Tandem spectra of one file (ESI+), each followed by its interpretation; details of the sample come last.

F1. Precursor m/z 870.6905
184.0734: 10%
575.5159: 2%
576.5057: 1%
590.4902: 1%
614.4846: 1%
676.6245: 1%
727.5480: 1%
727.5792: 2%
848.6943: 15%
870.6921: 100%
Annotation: Lipid: PC 42:2 (C50H96NO8P, [M+H]+). RT = 8.6 min.
Fragment ions: 184.0734 = C5H15NO4P+ | 575.5159 = C34H72O4P+ | 590.4902 = C33H69NO5P+ | 676.6245 = C43H82NO4+ (loss of C7H15O4P) | 870.6921 = C50H97NO8P+ (precursor)

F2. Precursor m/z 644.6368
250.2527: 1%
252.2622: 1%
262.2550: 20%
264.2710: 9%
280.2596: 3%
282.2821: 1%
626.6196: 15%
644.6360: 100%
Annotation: Fragments are those of a ceramide. Mass fits Cer 43:2;O2, C43H83NO3, as [M+H-H2O]+. RT = 8.8 min.
Fragment ions: 250.2527 = C17H32N+ | 644.6360 = C43H82NO2+ (precursor)

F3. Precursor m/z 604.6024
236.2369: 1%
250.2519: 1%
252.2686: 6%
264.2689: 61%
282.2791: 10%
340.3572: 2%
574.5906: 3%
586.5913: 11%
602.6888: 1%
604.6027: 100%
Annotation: Lipid: Cer 18:1;O2/22:0 (C40H79NO3, [M+H-H2O]+). RT = 10.3 min.
Fragment ions: 252.2686 = C17H34N+ | 264.2689 = C18H34N+ | 282.2791 = C18H36NO+ | 574.5906 = C39H76NO+ (loss of CH2O) | 586.5913 = C40H76NO+ (loss of H2O) | 604.6027 = C40H78NO2+ (precursor)

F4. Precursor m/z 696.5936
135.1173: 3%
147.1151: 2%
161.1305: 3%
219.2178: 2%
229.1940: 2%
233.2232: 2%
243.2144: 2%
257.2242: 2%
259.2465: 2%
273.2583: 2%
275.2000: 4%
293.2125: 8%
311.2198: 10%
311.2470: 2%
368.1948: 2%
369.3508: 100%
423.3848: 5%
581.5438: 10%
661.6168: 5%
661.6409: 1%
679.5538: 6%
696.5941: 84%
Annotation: C45H78NO4+; most likely C45H74O4 as [M+NH4]+. No structure assigned. Likely class: Steroids and steroid derivatives. (p = 0.95). RT = 9.3 min.
Fragment ions: 293.2125 = C18H29O3+ | 369.3508 = C27H45+ | 423.3848 = C27H51O3+ | 696.5941 = C45H78NO4+ (precursor)

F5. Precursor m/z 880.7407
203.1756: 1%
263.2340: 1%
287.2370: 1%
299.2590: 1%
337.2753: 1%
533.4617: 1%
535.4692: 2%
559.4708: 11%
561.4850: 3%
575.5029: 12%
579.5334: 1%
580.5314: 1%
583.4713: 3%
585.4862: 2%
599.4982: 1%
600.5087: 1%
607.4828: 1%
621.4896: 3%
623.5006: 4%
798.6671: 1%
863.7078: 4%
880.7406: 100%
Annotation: Level 3: TG 53:7 | C56H94O6 | [M+NH4]+. RT = 9.9 min.
Fragment ions: 287.2370 = C20H31O+ | 299.2590 = C18H35O3+ | 337.2753 = C21H37O3+ | 559.4708 = C36H63O4+ | 575.5029 = C37H67O4+ | 579.5334 = C37H71O4+ | 580.5314 = C36H70NO4+ | 583.4713 = C38H63O4+ | 585.4862 = C38H65O4+ | 607.4828 = C36H65NO6+• | 621.4896 = C41H65O4+ | 880.7406 = C56H98NO6+ (precursor)

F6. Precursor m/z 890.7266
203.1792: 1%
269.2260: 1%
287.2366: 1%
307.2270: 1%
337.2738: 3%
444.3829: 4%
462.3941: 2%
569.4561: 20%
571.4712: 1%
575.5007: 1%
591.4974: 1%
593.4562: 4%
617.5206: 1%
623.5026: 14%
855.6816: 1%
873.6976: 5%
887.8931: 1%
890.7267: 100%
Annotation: Composition C57H96NO6+; not identified further. Likely class: Glycerolipids. (p = 0.98). RT = 9.6 min.
Fragment ions: 203.1792 = C15H23+ | 269.2260 = C20H29+ | 287.2366 = C20H31O+ | 337.2738 = C21H37O3+ | 444.3829 = C29H50NO2+ | 462.3941 = C29H52NO3+ | 569.4561 = C37H61O4+ | 593.4562 = C39H61O4+ | 623.5026 = C41H67O4+ | 873.6976 = C57H93O6+ (loss of NH3) | 890.7267 = C57H96NO6+ (precursor)

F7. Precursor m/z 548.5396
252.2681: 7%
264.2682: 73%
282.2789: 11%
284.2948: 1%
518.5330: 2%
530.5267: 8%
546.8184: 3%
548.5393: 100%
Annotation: ceramide; Cer 18:1;O2/18:0; C36H71NO3; [M+H-H2O]+. RT = 9.8 min.
Fragment ions: 252.2681 = C17H34N+ | 264.2682 = C18H34N+ | 282.2789 = C18H36NO+ | 548.5393 = C36H70NO2+ (precursor)

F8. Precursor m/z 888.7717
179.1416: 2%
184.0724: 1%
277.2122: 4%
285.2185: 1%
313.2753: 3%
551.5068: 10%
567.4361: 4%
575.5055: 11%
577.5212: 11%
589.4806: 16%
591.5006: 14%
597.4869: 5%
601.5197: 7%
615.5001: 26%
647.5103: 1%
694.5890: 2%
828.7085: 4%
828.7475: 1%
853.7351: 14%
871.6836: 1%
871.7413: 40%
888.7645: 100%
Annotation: Composition C55H102NO7+; not identified further. Likely class: Glycerolipids. (p = 1.00). RT = 9.4 min.
Fragment ions: 313.2753 = C19H37O3+ | 575.5055 = C37H67O4+ | 577.5212 = C37H69O4+ | 589.4806 = C37H65O5+ | 591.5006 = C37H67O5+ | 601.5197 = C39H69O4+ | 615.5001 = C39H67O5+ | 828.7085 = C52H94NO6+ (loss of C3H8O) | 871.7413 = C55H99O7+ (loss of NH3) | 888.7645 = C55H102NO7+ (precursor)

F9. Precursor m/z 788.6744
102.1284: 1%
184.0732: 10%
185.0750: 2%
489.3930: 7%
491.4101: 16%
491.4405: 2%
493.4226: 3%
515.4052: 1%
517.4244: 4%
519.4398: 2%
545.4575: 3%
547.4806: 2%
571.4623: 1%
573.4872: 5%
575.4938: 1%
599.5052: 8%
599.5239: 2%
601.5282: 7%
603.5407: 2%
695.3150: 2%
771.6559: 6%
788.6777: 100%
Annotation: The ion is best explained as C49H90NO6+. RT = 9.4 min.
Fragment ions: 102.1284 = C6H16N+ | 184.0732 = C9H12O4+• | 489.3930 = C31H53O4+ | 491.4101 = C31H55O4+ | 517.4244 = C33H57O4+ | 519.4398 = C33H59O4+ | 545.4575 = C35H61O4+ | 573.4872 = C37H65O4+ | 599.5052 = C39H67O4+ (loss of C10H23NO2) | 599.5239 = C36H71O6+ (loss of C13H19N) | 788.6777 = C49H90NO6+ (precursor)

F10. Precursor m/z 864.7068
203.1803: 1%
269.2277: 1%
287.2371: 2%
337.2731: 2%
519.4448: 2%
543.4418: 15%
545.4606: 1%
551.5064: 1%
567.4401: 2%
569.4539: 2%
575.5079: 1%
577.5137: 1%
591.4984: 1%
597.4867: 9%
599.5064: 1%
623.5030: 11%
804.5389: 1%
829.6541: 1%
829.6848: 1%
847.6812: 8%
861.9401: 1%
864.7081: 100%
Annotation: [M+NH4]+ of TG 52:8, C55H90O6 (rule-based lipid annotation). RT = 9.6 min.
Fragment ions: 203.1803 = C15H23+ | 269.2277 = C20H29+ | 287.2371 = C20H31O+ | 337.2731 = C21H37O3+ | 519.4448 = C36H57NO+• | 543.4418 = C35H59O4+ | 567.4401 = C37H59O4+ | 591.4984 = C37H67O5+ | 597.4867 = C39H65O4+ | 623.5030 = C41H67O4+ | 847.6812 = C55H91O6+ (loss of NH3) | 864.7081 = C55H94NO6+ (precursor)

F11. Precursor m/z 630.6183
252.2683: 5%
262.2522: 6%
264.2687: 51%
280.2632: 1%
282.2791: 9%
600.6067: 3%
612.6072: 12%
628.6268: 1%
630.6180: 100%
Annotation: Composition C42H80NO2+; not identified further. Likely class: Sphingolipids. (p = 1.00). RT = 10.3 min.
Fragment ions: 252.2683 = C17H34N+ | 262.2522 = C18H32N+ | 264.2687 = C18H34N+ | 282.2791 = C18H36NO+ | 600.6067 = C41H78NO+ (loss of CH2O) | 612.6072 = C42H78NO+ (loss of H2O) | 630.6180 = C42H80NO2+ (precursor)

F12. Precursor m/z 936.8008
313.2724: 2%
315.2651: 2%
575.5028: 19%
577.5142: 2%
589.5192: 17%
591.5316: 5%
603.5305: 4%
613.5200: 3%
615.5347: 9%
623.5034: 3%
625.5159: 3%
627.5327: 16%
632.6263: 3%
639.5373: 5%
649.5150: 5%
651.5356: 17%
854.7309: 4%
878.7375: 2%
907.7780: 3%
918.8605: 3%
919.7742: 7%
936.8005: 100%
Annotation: [M+NH4]+ of TG 57:7, C60H102O6 (rule-based lipid annotation). Sum composition; the individual chains are not resolved. RT = 10.4 min.
Fragment ions: 575.5028 = C37H67O4+ | 589.5192 = C38H69O4+ | 613.5200 = C40H69O4+ | 615.5347 = C40H71O4+ | 623.5034 = C41H67O4+ | 627.5327 = C41H71O4+ | 632.6263 = C46H80+• | 639.5373 = C42H71O4+ | 651.5356 = C43H71O4+ | 878.7375 = C57H98O6+• | 907.7780 = C59H103O6+ (loss of CH3N) | 919.7742 = C60H103O6+ (loss of NH3) | 936.8005 = C60H106NO6+ (precursor)

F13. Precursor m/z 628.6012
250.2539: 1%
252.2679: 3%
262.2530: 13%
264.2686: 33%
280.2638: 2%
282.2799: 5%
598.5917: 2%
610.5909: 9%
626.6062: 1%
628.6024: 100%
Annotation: ceramide; Cer 42:3;O2; C42H79NO3; [M+H-H2O]+. RT = 10.1 min.
Fragment ions: 250.2539 = C17H32N+ | 252.2679 = C17H34N+ | 262.2530 = C18H32N+ | 264.2686 = C18H34N+ | 280.2638 = C18H34NO+ | 282.2799 = C18H36NO+ | 598.5917 = C41H76NO+ (loss of CH2O) | 610.5909 = C42H76NO+ (loss of H2O) | 628.6024 = C42H78NO2+ (precursor)

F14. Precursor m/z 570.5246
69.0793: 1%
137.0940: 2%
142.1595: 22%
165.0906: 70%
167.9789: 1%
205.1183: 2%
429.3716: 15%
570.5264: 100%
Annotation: Composition C38H68NO2+; not identified further. Likely class: Prenol lipids. (p = 0.94). RT = 9.3 min.
Fragment ions: 142.1595 = C9H20N+ | 165.0906 = C10H13O2+ | 429.3716 = C29H49O2+ (loss of C9H19N) | 570.5264 = C38H68NO2+ (precursor)

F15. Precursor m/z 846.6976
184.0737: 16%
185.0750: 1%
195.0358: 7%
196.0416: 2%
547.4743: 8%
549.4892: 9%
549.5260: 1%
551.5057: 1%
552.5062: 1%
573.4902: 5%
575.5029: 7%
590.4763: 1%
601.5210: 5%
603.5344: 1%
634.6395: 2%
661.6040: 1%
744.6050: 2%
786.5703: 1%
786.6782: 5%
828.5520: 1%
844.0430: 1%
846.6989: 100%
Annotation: Fragments are those of a phosphatidylcholine. Mass fits PC 40:0, C48H96NO8P, as [M+H]+. RT = 8.8 min.
Fragment ions: 184.0737 = C5H15NO4P+ | 549.4892 = C35H65O4+ | 549.5260 = C36H69O3+ | 551.5057 = C35H67O4+ | 744.6050 = C46H83NO4P+ (loss of C2H14O4) | 786.6782 = C46H93NO6P+ (loss of C2H4O2) | 846.6989 = C48H97NO8P+ (precursor)

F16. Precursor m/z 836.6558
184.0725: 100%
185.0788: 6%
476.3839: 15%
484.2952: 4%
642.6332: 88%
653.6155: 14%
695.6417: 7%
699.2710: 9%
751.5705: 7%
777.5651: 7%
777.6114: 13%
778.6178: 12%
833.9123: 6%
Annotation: Level 4: C49H91NO7P+. RT = 8.7 min.
Fragment ions: 184.0725 = C9H12O4+•

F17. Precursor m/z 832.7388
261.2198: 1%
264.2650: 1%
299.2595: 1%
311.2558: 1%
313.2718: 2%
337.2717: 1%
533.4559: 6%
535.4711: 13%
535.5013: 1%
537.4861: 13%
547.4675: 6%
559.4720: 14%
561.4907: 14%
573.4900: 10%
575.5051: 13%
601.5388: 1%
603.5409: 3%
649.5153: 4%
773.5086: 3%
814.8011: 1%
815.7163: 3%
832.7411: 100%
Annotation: Composition C52H98NO6+; not identified further. Likely class: Glycerolipids. (p = 1.00). RT = 10.1 min.
Fragment ions: 299.2595 = C18H35O3+ | 533.4559 = C34H61O4+ | 535.4711 = C34H63O4+ | 537.4861 = C34H65O4+ | 559.4720 = C36H63O4+ | 561.4907 = C36H65O4+ | 573.4900 = C37H65O4+ | 575.5051 = C37H67O4+ | 601.5388 = C36H73O6+ | 815.7163 = C52H95O6+ (loss of NH3) | 832.7411 = C52H98NO6+ (precursor)

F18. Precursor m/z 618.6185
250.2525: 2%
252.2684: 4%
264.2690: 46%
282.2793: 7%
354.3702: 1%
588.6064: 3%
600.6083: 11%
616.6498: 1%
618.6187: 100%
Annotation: Composition C41H80NO2+; not identified further. Likely class: Sphingolipids. (p = 1.00). RT = 8.7 min.
Fragment ions: 250.2525 = C17H32N+ | 252.2684 = C17H34N+ | 264.2690 = C18H34N+ | 282.2793 = C18H36NO+ | 588.6064 = C40H78NO+ (loss of CH2O) | 600.6083 = C41H78NO+ (loss of H2O) | 618.6187 = C41H80NO2+ (precursor)

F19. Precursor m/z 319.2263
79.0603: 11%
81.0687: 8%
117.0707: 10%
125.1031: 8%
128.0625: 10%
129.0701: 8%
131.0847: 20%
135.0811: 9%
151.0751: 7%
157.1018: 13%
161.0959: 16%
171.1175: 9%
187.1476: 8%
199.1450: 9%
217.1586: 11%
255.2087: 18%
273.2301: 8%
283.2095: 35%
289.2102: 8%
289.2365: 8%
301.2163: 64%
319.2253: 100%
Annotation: Composition C20H31O3+; not identified further. (p = 1.00). RT = 8.8 min.
Fragment ions: 117.0707 = C9H9+ | 128.0625 = C10H8+• | 129.0701 = C10H9+ (loss of C10H22O3) | 131.0847 = C10H11+ (loss of C10H20O3) | 135.0811 = C9H11O+ (loss of C11H20O2) | 151.0751 = C9H11O2+ (loss of C11H20O) | 157.1018 = C12H13+ (loss of C8H18O3) | 161.0959 = C11H13O+ (loss of C9H18O2) | 171.1175 = C13H15+ (loss of C7H16O3) | 187.1476 = C14H19+ (loss of C6H12O3) | 217.1586 = C15H21O+ (loss of C5H10O2) | 301.2163 = C20H29O2+ (loss of H2O) | 319.2253 = C20H31O3+ (precursor)

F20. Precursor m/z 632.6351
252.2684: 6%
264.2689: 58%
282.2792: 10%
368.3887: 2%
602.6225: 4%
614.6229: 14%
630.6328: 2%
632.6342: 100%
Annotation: Head-group and chain ions give ceramide: Cer 18:1;O2/24:0, C42H83NO3, [M+H-H2O]+. RT = 8.9 min.
Fragment ions: 252.2684 = C17H34N+ | 264.2689 = C18H34N+ | 282.2792 = C18H36NO+ | 602.6225 = C41H80NO+ (loss of CH2O) | 614.6229 = C42H80NO+ (loss of H2O) | 632.6342 = C42H82NO2+ (precursor)

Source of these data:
Organism listed for the study: Homo sapiens/Rattus norvegicus
Run details: method: QTOF positive mode
Data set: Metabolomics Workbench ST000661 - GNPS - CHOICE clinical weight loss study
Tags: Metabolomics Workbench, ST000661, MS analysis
